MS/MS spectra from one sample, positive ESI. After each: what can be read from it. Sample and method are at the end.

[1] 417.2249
  159.1168;0.02
  187.1482;0.03
  193.0472;0.12 "C8H10NaO4+"
  201.1641;0.03
  247.1669;1.00 "C14H24NaO2+ (loss of C8H10O4)"
  248.1703;0.10
  263.1620;0.05 "C14H24NaO3+ (loss of C8H10O3)"
  345.2062;0.04 "C21H29O4+ (loss of CH5NaO2)"
  363.2166;0.02
  417.2261;0.96 "C22H34NaO6+ precursor"
ID: Likely formula C22H34O6 ([M+Na]+, ion C22H34NaO6+). Likely class: Prenol lipids. Confidence 0.95. Retention 3.8 min.
Structure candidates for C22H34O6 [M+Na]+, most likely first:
- Guignardone W, COC1CC(O)C2=C(CC3C(C(C)=CCC(O)C(C)(C)O)CCC3(C)O2)C1=O (0.44)
- none of these (0.56)

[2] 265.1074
  97.0648;0.07 "C6H9O+ (loss of C8H8O4)"
  107.0856;0.03
  109.1013;0.03
  121.1012;0.03
  133.0283;0.03
  151.0390;0.33 "C8H7O3+ (loss of C6H10O2)"
  168.0781;0.03
  175.0755;0.03
  175.1118;0.05 "C12H15O+ (loss of C2H2O4)"
  191.0704;0.10 "C11H11O3+ (loss of C3H6O2)"
  201.0912;0.23 "C13H13O2+ (loss of CH2O2 + H2O)"
  203.0703;0.04
  211.0755;0.05 "C14H11O2+ (loss of 3 H2O)"
  219.0656;0.09 "C12H11O4+ (loss of C2H6O)"
  219.1007;0.07 "C13H15O3+ (loss of CH2O2)"
  229.0860;0.39 "C14H13O3+ (loss of 2 H2O)"
  230.0894;0.03
  247.0965;1.00 "C14H15O4+ (loss of H2O)"
  247.1356;0.03
  247.1685;0.05
  248.0998;0.09
  265.1047;0.37 "C14H17O5+ precursor"
ID: Likely formula C14H16O5 ([M+H]+, ion C14H17O5+). Confidence 0.92. Retention 3.8 min.
Structure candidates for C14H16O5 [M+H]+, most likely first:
- CC(=CCc1cc(C(=O)O)ccc1O)CCC(=O)O (in silico) (0.11)
- none of these (0.89)

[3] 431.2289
  58.0654;1.00 "C3H8N+"
  86.0964;0.57 "C5H12N+"
  141.1023;0.50 "C7H13N2O+"
  148.0757;0.12 "C9H10NO+"
  159.0917;0.24 "C10H11N2+"
  171.1492;0.23 "C9H19N2O+"
  199.1442;0.15 "C10H19N2O2+"
  205.0975;0.18 "C11H13N2O2+"
  233.0922;0.21 "C12H13N2O3+ (loss of C10H18N2O2)"
  272.1757;0.39 "C16H22N3O+ (loss of C6H9NO4)"
  300.1703;0.28 "C17H22N3O2+ (loss of C5H9NO3)"
  301.1517;0.12 "C12H21N4O5+ (loss of C10H10)"
  318.1461;0.14
  318.1830;0.12
  328.0277;0.13
  328.1654;0.69 "C18H22N3O3+ (loss of C4H9NO2)"
  346.1761;0.17 "C18H24N3O4+ (loss of C4H7NO)"
  374.0327;0.68
  374.2075;0.13 "C20H28N3O4+ (loss of C2H3NO)"
  385.0486;0.94
  386.0516;0.15
  431.2324;0.31 "C22H31N4O5+ precursor"
ID: Likely formula C22H30N4O5 ([M+H]+, ion C22H31N4O5+). Likely class: Carboxylic acids and derivatives. Confidence 0.96. Retention 3.8 min.
Structure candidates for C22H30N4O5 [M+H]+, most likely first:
- CC(C)CC1NC(=O)C(C)N(C)C(=O)CNC(=O)C(=Cc2ccc(O)cc2)N(C)C1=O (in silico) (0.13)
- none of these (0.87)

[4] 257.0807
  161.0961;0.03
  163.1117;0.02
  169.0647;0.05 "C12H9O+ (loss of C3H4O3)"
  173.0961;0.02 "C12H13O+ (loss of C3O3)"
  175.1117;0.03
  183.0805;0.02 "C13H11O+ (loss of C2H2O3)"
  187.0753;0.02 "C12H11O2+ (loss of C3H2O2)"
  197.0597;0.06 "C13H9O2+ (loss of C2H4O2)"
  197.1325;0.04
  198.0674;0.03 "C13H10O2+•"
  201.0910;0.07 "C13H13O2+ (loss of C2O2)"
  211.0754;0.06 "C14H11O2+ (loss of CH2O2)"
  214.0623;0.03 "C13H10O3+•"
  215.0699;0.02 "C13H11O3+ (loss of C2H2O)"
  221.1325;0.07
  225.0545;0.04 "C14H9O3+ (loss of CH4O)"
  229.0858;0.16 "C14H13O3+ (loss of CO)"
  239.0700;0.05 "C15H11O3+ (loss of H2O)"
  239.1430;0.12
  242.0572;0.04 "C14H10O4+•"
  243.0650;0.04 "C14H11O4+ (loss of CH2)"
  257.0807;1.00 "C15H13O4+ precursor"
ID: Ion formula C15H13O4+; adduct and structure open. Confidence 1.00. Retention 3.8 min.
Structure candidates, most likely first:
- Altenuene, COc1cc(O)c2c(c1)C1=CC(O)C(O)CC1(C)OC2=O as [M+H-2H2O]+ (0.07)
- ephemeranthoquinone, COC1=CC(=O)C2=C(CCc3cc(O)ccc32)C1=O as [M+H]+ (0.05)
- none of these (0.88)

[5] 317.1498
  120.0808;0.15 "C8H10N+ (loss of C9H11NO4)"
  148.0757;1.00 "C9H10NO+ (loss of C8H11NO3)"
  149.0793;0.04
  152.0708;0.02
  161.0961;0.03
  254.0696;0.02
  272.0807;0.14
  290.0912;0.04
  299.1389;0.12 "C17H19N2O3+ (loss of H2O)"
ID: Best ion formula, uncertain: C17H21N2O4+. Confidence 0.81. Retention 3.8 min.

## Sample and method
Sample origin: Alternaria
MS platform: Q Exactive
Extract: ethyl acetate
Time: 3 weeks
Method: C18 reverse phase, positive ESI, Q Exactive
Material: fungal culture extract
Study: Chemical and Genetic Fungal Diversity
